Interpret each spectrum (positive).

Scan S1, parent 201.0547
201.055 <100> C12H9O3+ (precursor); 173.132 <1>; 173.060 <7> C11H9O2+ (loss of CO); 171.080 <3>; 171.044 <15> C11H7O2+ (loss of CH2O); 161.060 <1>; 159.117 <4>; 159.044 <4> C10H7O2+ (loss of C2H2O); 158.073 <1>; 145.101 <4>; 145.065 <1>; 143.086 <3>; 143.049 <21> C10H7O+ (loss of C2H2O2); 131.086 <1>; 128.062 <1>; 117.070 <2> C9H9+ (loss of C3O3); 115.055 <25> C9H7+ (loss of C3H2O3); 95.086 <1>
Ion formula C12H9O3+; adduct and structure open. Estimated probability 1.00. Retention time: 4.2 min.

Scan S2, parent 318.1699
318.170 <92> C18H24NO4+ (precursor); 233.081 <10> C13H13O4+ (loss of C5H11N); 205.050 <2>; 191.070 <10> C11H11O3+ (loss of C7H13NO); 165.055 <100> C9H9O3+ (loss of C9H15NO); 138.091 <5> C8H12NO+ (loss of C10H12O3); 137.060 <5> C8H9O2+ (loss of C10H15NO2); 112.076 <7> C6H10NO+; 98.097 <2>; 86.097 <57> C5H12N+; 84.081 <4>; 69.071 <3>
Ion formula C18H24NO4+; adduct and structure open. Estimated probability 0.99. Retention time: 4.5 min.

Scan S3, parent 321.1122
321.112 <41> C20H17O4+ (precursor); 291.101 <10> C19H15O3+ (loss of CH2O); 263.107 <9> C18H15O2+ (loss of C2H2O2); 261.091 <3>; 233.096 <4> C17H13O+ (loss of C3H4O3); 199.075 <3>; 185.060 <5> C12H9O2+ (loss of C8H8O2); 173.060 <12> C11H9O2+ (loss of C9H8O2); 161.060 <100> C10H9O2+ (loss of C10H8O2); 149.060 <67> C9H9O2+ (loss of C11H8O2); 135.044 <25> C8H7O2+ (loss of C12H10O2); 131.049 <18> C9H7O+ (loss of C11H10O3)
Ion formula C20H17O4+; adduct and structure open. Estimated probability 0.99. Retention time: 4.4 min.

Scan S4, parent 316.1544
316.154 <5> C18H22NO4+ (precursor); 255.101 <2>; 231.102 <2>; 231.029 <2>; 227.107 <4>; 185.060 <3>; 175.039 <34> C10H7O3+ (loss of C8H15NO); 161.060 <100> C10H9O2+ (loss of C8H13NO2); 149.024 <7> C8H5O3+ (loss of C10H17NO); 145.029 <4> C9H5O2+ (loss of C9H17NO2); 135.044 <7> C8H7O2+ (loss of C10H15NO2); 131.049 <59> C9H7O+ (loss of C9H15NO3); 112.076 <35> C6H10NO+; 103.055 <5> C8H7+; 86.097 <9> C5H12N+; 69.071 <8> C5H9+
Ion formula C18H22NO4+; adduct and structure open. Estimated probability 0.99. Retention time: 4.2 min.

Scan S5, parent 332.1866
332.186 <100> C19H26NO4+ (precursor); 314.174 <9>; 229.086 <3> C14H13O3+ (loss of C5H13NO); 205.086 <3> C12H13O3+ (loss of C7H13NO); 201.091 <4> C13H13O2+ (loss of C6H13NO2); 187.076 <10> C12H11O2+ (loss of C7H15NO2); 180.063 <2>; 161.060 <9> C10H9O2+ (loss of C9H17NO2); 135.044 <6> C8H7O2+ (loss of C11H19NO2); 131.049 <6> C9H7O+; 128.107 <2>; 123.044 <2>; 112.076 <68> C6H10NO+; 86.097 <75> C5H12N+; 84.082 <6> C5H10N+; 69.071 <13> C5H9+
Ion formula C19H26NO4+; adduct and structure open. Estimated probability 0.97. Retention time: 4.5 min.

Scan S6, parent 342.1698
342.170 <37> C20H24NO4+ (precursor); 310.144 <29> C19H20NO3+ (loss of CH4O); 257.081 <9> C15H13O4+ (loss of C5H11N); 229.086 <8> C14H13O3+ (loss of C6H11NO); 229.050 <5> C13H9O4+ (loss of C7H15N); 227.070 <8> C14H11O3+ (loss of C6H13NO); 225.055 <41> C14H9O3+ (loss of C6H15NO); 201.055 <5> C12H9O3+ (loss of C8H15NO); 199.076 <15> C13H11O2+ (loss of C7H13NO2); 197.060 <16> C13H9O2+ (loss of C7H15NO2); 195.044 <11> C13H7O2+ (loss of C7H17NO2); 166.086 <7> C9H12NO2+ (loss of C11H12O2); 149.023 <11> C8H5O3+ (loss of C12H19NO); 135.044 <5> C8H7O2+; 112.076 <100> C6H10NO+; 86.097 <32> C5H12N+; 84.081 <16> C5H10N+; 69.071 <33> C5H9+
Ion formula C20H24NO4+; adduct and structure open. Another ion of the same compound would help confirm this. Estimated probability 0.95. Retention time: 4.4 min.

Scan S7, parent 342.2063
342.206 <29> C21H28NO3+ (precursor); 314.139 <4>; 257.117 <9> C16H17O3+ (loss of C5H11N); 257.044 <7>; 229.122 <9> C15H17O2+ (loss of C6H11NO); 229.050 <15>; 225.055 <5>; 201.055 <20> C12H9O3+ (loss of C9H19N); 173.060 <6> C11H9O2+ (loss of C10H19NO); 168.138 <14> C10H18NO+ (loss of C11H10O2); 161.060 <21> C10H9O2+ (loss of C11H19NO); 154.123 <4>; 149.023 <36> C8H5O3+ (loss of C13H23N); 135.044 <4>; 112.076 <28> C6H10NO+; 86.097 <100> C5H12N+; 84.081 <18> C5H10N+; 69.071 <8> C5H9+
Ion formula C21H28NO3+; adduct and structure open. Another ion of the same compound would help confirm this. Estimated probability 0.97. Retention time: 4.5 min.

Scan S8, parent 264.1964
264.196 <65> C16H26NO2+ (precursor); 246.186 <9> C16H24NO+ (loss of H2O); 236.201 <5> C15H26NO+ (loss of CO); 179.107 <3>; 151.112 <3>; 123.117 <5> C9H15+ (loss of C7H11NO2); 112.076 <100> C6H10NO+ (loss of C10H16O); 86.097 <9> C5H12N+ (loss of C11H14O2); 84.082 <2>; 69.071 <13> C5H9+ (loss of C11H17NO2)
Ion formula C16H26NO2+; adduct and structure open. Estimated probability 0.98. Retention time: 4.2 min.

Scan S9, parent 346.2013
346.201 <89> C20H28NO4+ (precursor); 328.190 <11> C20H26NO3+ (loss of H2O); 295.960 <5>; 277.943 <5>; 227.106 <9>; 187.076 <10> C12H11O2+ (loss of C8H17NO2); 168.139 <8> C10H18NO+ (loss of C10H10O3); 167.072 <6>; 161.060 <32> C10H9O2+ (loss of C10H19NO2); 135.044 <51> C8H7O2+; 133.065 <13> C9H9O+; 131.049 <11> C9H7O+; 112.076 <28> C6H10NO+; 99.044 <5> C5H7O2+; 98.060 <6> C5H8NO+; 86.097 <27> C5H12N+; 72.081 <100> C4H10N+; 69.070 <10> C5H9+
Ion formula C20H28NO4+; adduct and structure open. Estimated probability 1.00. Retention time: 4.3 min.

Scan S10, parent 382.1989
382.201 <100> C21H29NNaO4+ (precursor); 364.232 <1>; 364.188 <11> C21H27NNaO3+ (loss of H2O); 364.117 <1>; 352.152 <3> C19H23NNaO4+ (loss of C2H6); 350.138 <1>; 112.076 <1> C6H10NO+
Likely formula C21H29NO4 ([M+Na]+, ion C21H29NNaO4+). Likely class: Benzodioxoles. Another ion of the same compound would help confirm this. Estimated probability 0.93. Retention time: 4.4 min.

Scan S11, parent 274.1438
274.144 <64> C16H20NO3+ (precursor); 206.118 <2> C12H16NO2+ (loss of C4H4O); 201.055 <100> C12H9O3+ from *C(=O)C=CC=Cc1ccc2c(c1)OCO2; 175.076 <3> C11H11O2+ from *C=CC=Cc1ccc2c(c1)OCO2; 173.060 <7> C11H9O2+ from *C=CC=Cc1ccc2c(c1)OCO2; 171.044 <8> C11H7O2+ (loss of C5H13NO); 159.044 <2> C10H7O2+ (loss of C6H13NO); 145.065 <5> C10H9O+ (loss of C6H11NO2); 143.049 <8> C10H7O+ (loss of C6H13NO2); 135.044 <71> C8H7O2+ (loss of C8H13NO); 115.055 <6> C9H7+ (loss of C7H13NO3); 57.071 <3> C4H9+ from *CC(C)C
Neutral formula C16H19NO3 ([M+H]+); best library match Piperlonguminine, SMILES CC(C)CNC(=O)C=CC=Cc1ccc2c(c1)OCO2. Retention time: 4.4 min.

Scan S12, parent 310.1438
310.144 <23> C19H20NO3+ (precursor); 227.070 <3>; 225.055 <17> C14H9O3+ (loss of C5H11N); 199.075 <5> C13H11O2+ (loss of C6H9NO); 197.059 <5> C13H9O2+ (loss of C6H11NO); 195.045 <4> C13H7O2+ (loss of C6H13NO); 169.065 <2>; 112.076 <100> C6H10NO+ (loss of C13H10O2); 86.097 <4> C5H12N+; 84.081 <11> C5H10N+; 69.071 <25> C5H9+
Ion formula C19H20NO3+; adduct and structure open. Estimated probability 0.99. Co-elutes with S6, which gives this ion as a fragment: possibly formed in the source. Retention time: 4.3 min.

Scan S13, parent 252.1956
252.196 <100> C15H26NO2+ (precursor); 234.186 <3> C15H24NO+ (loss of H2O); 194.154 <8> C12H20NO+ (loss of C3H6O); 168.139 <2> C10H18NO+ (loss of C5H8O); 149.096 <3> C10H13O+ (loss of C5H13NO); 139.112 <3> C9H15O+ (loss of C6H11NO); 121.102 <24> C9H13+ (loss of C6H13NO2); 112.076 <6> C6H10NO+ (loss of C9H16O); 111.045 <6> C6H7O2+ (loss of C9H19N); 95.086 <4> C7H11+ (loss of C8H15NO2); 93.070 <9> C7H9+ (loss of C8H17NO2); 86.097 <51> C5H12N+ (loss of C10H14O2); 85.065 <4> C5H9O+ (loss of C10H17NO); 81.071 <7> C6H9+ (loss of C9H17NO2); 79.055 <5> C6H7+ (loss of C9H19NO2); 69.071 <4> C5H9+ (loss of C10H17NO2); 67.055 <4> C5H7+ (loss of C10H19NO2); 57.071 <3> C4H9+ (loss of C11H17NO2)
Ion formula C15H26NO2+; adduct and structure open. Estimated probability 0.99. Retention time: 4.3 min.

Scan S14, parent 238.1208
238.120 <100> C14H17NNaO+ (precursor); 219.174 <3>; 182.118 <3>; 178.168 <3>; 165.092 <10>; 137.096 <6> C9H13O+ (loss of C5H4NNa); 135.117 <4> C10H15+ (loss of C4H2NNaO); 123.117 <4> C9H15+ (loss of C5H2NNaO); 121.101 <9> C9H13+ (loss of C5H4NNaO); 110.105 <4>; 109.102 <16> C8H13+ (loss of C6H4NNaO); 107.086 <5> C8H11+ (loss of C6H6NNaO); 96.089 <4>; 95.086 <10> C7H11+ (loss of C7H6NNaO); 86.097 <3> C5H12N+ (loss of C9H5NaO); 85.066 <7> C5H9O+ (loss of C9H8NNa); 81.071 <6> C6H9+ (loss of C8H8NNaO); 57.071 <6> C4H9+ (loss of C10H8NNaO)
Likely formula C14H17NO ([M+Na]+, ion C14H17NNaO+). Another ion of the same compound would help confirm this. Estimated probability 0.90. Retention time: 4.2 min.

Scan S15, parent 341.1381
341.137 <100> C20H21O5+ (precursor); 326.115 <5>; 323.126 <4>; 318.101 <9>; 201.091 <4> C13H13O2+ (loss of C7H8O3); 187.076 <5> C12H11O2+ (loss of C8H10O3); 173.060 <6> C11H9O2+ (loss of C9H12O3); 163.075 <5> C10H11O2+ (loss of C10H10O3); 161.060 <9> C10H9O2+ (loss of C10H12O3); 149.060 <30> C9H9O2+ (loss of C11H12O3); 137.060 <5> C8H9O2+; 135.044 <78> C8H7O2+; 134.037 <10>; 133.065 <6> C9H9O+; 131.049 <8> C9H7O+; 123.044 <9> C7H7O2+; 107.050 <3> C7H7O+; 86.097 <4>
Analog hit: Knemolic acid B | O=C(O)c1c(O)cccc1CCCCCCc1ccc2c(c1)OCO2 | [M+H-H2O]+ | delta +15.9949 | +O. That gives C20H21O5+. The scaffold is a hypothesis. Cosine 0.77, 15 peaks. Retention time: 4.2 min.

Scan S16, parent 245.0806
245.081 <78> C14H13O4+ (precursor); 227.071 <100> C14H11O3+ (loss of H2O); 217.086 <47> C13H13O3+ (loss of CO); 203.071 <6> C12H11O3+ (loss of C2H2O); 199.076 <63> C13H11O2+ (loss of CH2O2); 197.060 <38> C13H9O2+ (loss of CH4O2); 187.075 <7>; 175.039 <12> C10H7O3+ (loss of C4H6O); 173.060 <26> C11H9O2+ (loss of C3H4O2); 169.065 <55> C12H9O+ (loss of C2H4O3); 161.060 <27> C10H9O2+ (loss of C4H4O2); 160.052 <52> C10H8O2+•; 159.044 <29> C10H7O2+ (loss of C4H6O2); 149.023 <17> C8H5O3+ (loss of C6H8O); 143.086 <8> C11H11+ (loss of C3H2O4); 141.071 <25> C11H9+ (loss of C3H4O4); 135.045 <6> C8H7O2+ (loss of C6H6O2); 131.050 <7> C9H7O+ (loss of C5H6O3)
Likely formula C14H12O4 ([M+H]+, ion C14H13O4+). Estimated probability 0.73. Retention time: 4.3 min.

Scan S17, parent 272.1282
272.128 <70> C16H18NO3+ (precursor); 201.055 <100> C12H9O3+ (loss of C4H9N); 173.060 <5> C11H9O2+ (loss of C5H9NO); 171.044 <6> C11H7O2+ (loss of C5H11NO); 143.049 <6> C10H7O+ (loss of C6H11NO2); 135.044 <30> C8H7O2+ (loss of C8H11NO); 115.054 <4> C9H7+ (loss of C7H11NO3); 98.060 <8> C5H8NO+ (loss of C11H10O2); 72.081 <2>; 70.066 <2>
Level 3: C16H17NO3 | [M+H]+ | Piperyline or isomer | O=C(C=CC=Cc1ccc2c(c1)OCO2)N1CCCC1. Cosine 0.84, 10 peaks. Retention time: 4.2 min.

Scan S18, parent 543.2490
272.128 <100> C16H18NO3+; 201.055 <51> C12H9O3+; 135.044 <12> C8H7O2+; 98.061 <4>
Ion formula C32H35N2O6+; adduct and structure open. Estimated probability 1.00. Retention time: 4.2 min.

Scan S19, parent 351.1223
351.122 <86> C21H19O5+ (precursor); 321.112 <16> C20H17O4+ (loss of CH2O); 293.118 <13> C19H17O3+ (loss of C2H2O2); 291.102 <4> C19H15O3+ (loss of C2H4O2); 229.086 <6> C14H13O3+ (loss of C7H6O2); 215.070 <6> C13H11O3+ (loss of C8H8O2); 203.070 <10> C12H11O3+ (loss of C9H8O2); 199.076 <10> C13H11O2+ (loss of C8H8O3); 191.070 <100> C11H11O3+ (loss of C10H8O2); 185.060 <12> C12H9O2+ (loss of C9H10O3); 179.070 <84> C10H11O3+ (loss of C11H8O2); 173.060 <10> C11H9O2+ (loss of C10H10O3); 165.055 <62> C9H9O3+ (loss of C12H10O2); 161.060 <76> C10H9O2+ (loss of C11H10O3); 149.060 <67> C9H9O2+; 135.044 <39> C8H7O2+; 133.065 <10> C9H9O+; 131.049 <15> C9H7O+
Ion formula C21H19O5+; adduct and structure open. Estimated probability 0.98. Retention time: 4.4 min.

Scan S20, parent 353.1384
353.138 <100> C21H21O5+ (precursor); 323.128 <9> C20H19O4+ (loss of CH2O); 191.070 <19> C11H11O3+ (loss of C10H10O2); 187.076 <6> C12H11O2+ (loss of C9H10O3); 185.060 <4> C12H9O2+ (loss of C9H12O3); 179.070 <7> C10H11O3+ (loss of C11H10O2); 175.076 <8> C11H11O2+ (loss of C10H10O3); 173.060 <5> C11H9O2+ (loss of C10H12O3); 165.055 <44> C9H9O3+ (loss of C12H12O2); 163.075 <39> C10H11O2+ (loss of C11H10O3); 161.060 <33> C10H9O2+ (loss of C11H12O3); 151.076 <6> C9H11O2+; 149.060 <12> C9H9O2+; 137.060 <5> C8H9O2+; 135.044 <75> C8H7O2+; 133.065 <18> C9H9O+; 131.049 <19> C9H7O+; 103.055 <5> C8H7+
Likely formula C21H24O7 ([M+H-2H2O]+, ion C21H21O5+). Estimated probability 0.70. Retention time: 4.2 min.
Chance of each structure for C21H24O7 [M+H-2H2O]+: COc1cc(CC(CO)C(CO)Cc2ccc3c(c2)OCO3)cc2c1OCO2 0.20 | something else 0.80

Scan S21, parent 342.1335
342.133 <22> C19H20NO5+ (precursor); 314.139 <5> C18H20NO4+ (loss of CO); 310.144 <5>; 257.117 <6> C16H17O3+ (loss of C3H3NO2); 257.044 <9> C14H9O5+ (loss of C5H11N); 229.122 <7> C15H17O2+ (loss of C4H3NO3); 229.050 <18> C13H9O4+ (loss of C6H11NO); 225.055 <7> C14H9O3+ (loss of C5H11NO2); 201.055 <28> C12H9O3+ (loss of C7H11NO2); 173.060 <7> C11H9O2+ (loss of C8H11NO3); 168.138 <10>; 161.060 <15> C10H9O2+ (loss of C9H11NO3); 149.023 <46> C8H5O3+ (loss of C11H15NO2); 131.049 <3>; 112.076 <35> C6H10NO+; 86.097 <100> C5H12N+; 84.081 <16> C5H10N+; 69.071 <9> C5H9+
Tentative composition C19H20NO5+. Estimated probability 0.84. Retention time: 4.5 min.

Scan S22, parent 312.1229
312.123 <8> C18H18NO4+ (precursor); 294.110 <9>; 227.071 <5> C14H11O3+ (loss of C4H7NO); 175.039 <100> C10H7O3+ (loss of C8H11NO); 163.039 <4> C9H7O3+ (loss of C9H11NO); 145.028 <15> C9H5O2+ (loss of C9H13NO2); 138.092 <13> C8H12NO+ (loss of C10H6O3); 112.076 <10> C6H10NO+; 86.097 <4>; 84.082 <3>; 69.071 <3>
Ion formula C18H18NO4+; adduct and structure open. Likely class: Cinnamic acids and derivatives. Estimated probability 0.96. Retention time: 4.3 min.

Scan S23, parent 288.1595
288.160 <95> C17H22NO3+ (precursor); 203.070 <21> C12H11O3+ from *C(=O)C=CCCc1ccc2c(c1)OCO2; 175.076 <2>; 166.123 <11>; 161.060 <3> C10H9O2+ (loss of C7H13NO); 138.091 <5>; 135.044 <78> C8H7O2+ methylenedioxybenzyl or methoxybenzoyl; 112.076 <5> C6H10NO+ from *C(=O)N1CCCCC1; 107.049 <3>; 86.097 <100> C5H12N+ from *N1CCCCC1; 84.081 <2>
Piperanine, C17H21NO3, [M+H]+, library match (level 2). SMILES C1CCCN(C(=O)C=CCCc2ccc3c(c2)OCO3)C1. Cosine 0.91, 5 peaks. Retention time: 4.4 min.

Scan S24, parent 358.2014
358.201 <100> C21H28NO4+ (precursor); 340.190 <7> C21H26NO3+ (loss of H2O); 255.101 <4> C16H15O3+ (loss of C5H13NO); 227.108 <5> C15H15O2+ (loss of C6H13NO2); 213.091 <6> C14H13O2+ (loss of C7H15NO2); 200.071 <7> C12H10NO2+ (loss of C9H18O2); 187.076 <4> C12H11O2+ (loss of C9H17NO2); 180.138 <10> C11H18NO+ (loss of C10H10O3); 175.040 <4> C10H7O3+ (loss of C11H21NO); 161.060 <9> C10H9O2+ (loss of C11H19NO2); 135.044 <70> C8H7O2+; 133.065 <4> C9H9O+; 112.076 <15> C6H10NO+; 95.050 <5> C6H7O+; 86.097 <69> C5H12N+; 84.960 <4>; 84.081 <4> C5H10N+; 69.071 <6> C5H9+
Ion formula C21H28NO4+; adduct and structure open. Estimated probability 1.00. Retention time: 4.4 min.

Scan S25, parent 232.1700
232.170 <100> C15H22NO+ (precursor); 176.107 <5> C11H14NO+ (loss of C4H8); 164.107 <62> C10H14NO+ (loss of C5H8); 163.099 <9> C10H13NO+•; 162.091 <13> C10H12NO+ (loss of C5H10); 150.091 <4> C9H12NO+ (loss of C6H10); 149.084 <4>; 148.076 <5> C9H10NO+ (loss of C6H12); 147.081 <13> C10H11O+ (loss of C5H11N); 146.097 <7> C10H12N+ (loss of C5H10O); 124.076 <3> C7H10NO+ (loss of C8H12); 121.101 <8> C9H13+ (loss of C6H9NO); 119.086 <6> C9H11+ (loss of C6H11NO); 110.060 <39> C6H8NO+ (loss of C9H14); 109.102 <6> C8H13+ (loss of C7H9NO); 96.045 <8> C5H6NO+ (loss of C10H16); 93.071 <3> C7H9+ (loss of C8H13NO); 83.086 <4> C6H11+ (loss of C9H11NO)
Tentative composition C15H22NO+. Estimated probability 0.85. Retention time: 4.3 min.

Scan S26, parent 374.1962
374.196 <11> C21H28NO5+ (precursor); 356.185 <16>; 271.096 <12> C16H15O4+ (loss of C5H13NO); 243.102 <2>; 225.091 <3>; 200.038 <3>; 149.023 <100> C8H5O3+; 135.044 <4> C8H7O2+; 112.076 <6> C6H10NO+; 86.097 <55> C5H12N+; 69.071 <2>
Likely formula C21H27NO5 ([M+H]+, ion C21H28NO5+). Likely class: Benzodioxoles. Estimated probability 0.96. Retention time: 4.4 min.
Chance of each structure for C21H27NO5 [M+H]+: O=C(c1ccc2c(c1)OCO2)C(O)CCCCC=CC(=O)N1CCCCC1 (in silico) 0.19 | something else 0.81

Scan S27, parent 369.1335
351.122 <4>; 319.133 <3>; 247.097 <3>; 229.088 <2>; 203.070 <4> C12H11O3+ (loss of C9H10O3); 199.076 <3>; 191.071 <6> C11H11O3+ (loss of C10H10O3); 179.070 <6> C10H11O3+ (loss of C11H10O3); 177.091 <4> C11H13O2+ (loss of C10H8O4); 173.060 <6> C11H9O2+ (loss of C10H12O4); 165.055 <85> C9H9O3+; 161.060 <4>; 151.076 <2>; 149.060 <5> C9H9O2+; 135.044 <100> C8H7O2+
Ion formula C21H21O6+; adduct and structure open. Another ion of the same compound would help confirm this. Estimated probability 0.94. Retention time: 4.4 min.

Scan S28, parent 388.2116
356.186 <76> C21H26NO4+ (loss of CH4O); 338.175 <25> C21H24NO3+ (loss of CH6O2); 253.086 <18>; 225.091 <16> C15H13O2+ (loss of C7H17NO3); 223.076 <11>; 211.074 <12>; 203.069 <13>; 198.150 <13> C11H20NO2+ (loss of C11H10O3); 194.154 <13> C12H20NO+ (loss of C10H10O4); 154.122 <10> C9H16NO+; 152.079 <22>; 151.076 <37> C9H11O2+; 135.044 <90> C8H7O2+; 112.076 <75> C6H10NO+; 107.050 <9> C7H7O+; 86.097 <100> C5H12N+; 84.081 <15> C5H10N+; 69.071 <22> C5H9+
Likely formula C22H29NO5 ([M+H]+, ion C22H30NO5+). Estimated probability 0.95. Retention time: 4.4 min.

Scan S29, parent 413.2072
413.207 <3> C23H29N2O5+ (precursor); 328.118 <3>; 260.128 <66> C15H18NO3+ (loss of C8H11NO2); 239.176 <2>; 221.165 <5> C13H21N2O+ (loss of C10H8O4); 175.039 <100> C10H7O3+; 163.039 <5> C9H7O3+; 154.086 <4> C8H12NO2+; 145.028 <12> C9H5O2+; 112.076 <11> C6H10NO+; 86.097 <4> C5H12N+
Likely formula C23H28N2O5 ([M+H]+, ion C23H29N2O5+). Estimated probability 0.81. Retention time: 4.3 min.

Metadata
Species named by the depositors: Homo sapiens
Acquired on: Q Exactive
Sample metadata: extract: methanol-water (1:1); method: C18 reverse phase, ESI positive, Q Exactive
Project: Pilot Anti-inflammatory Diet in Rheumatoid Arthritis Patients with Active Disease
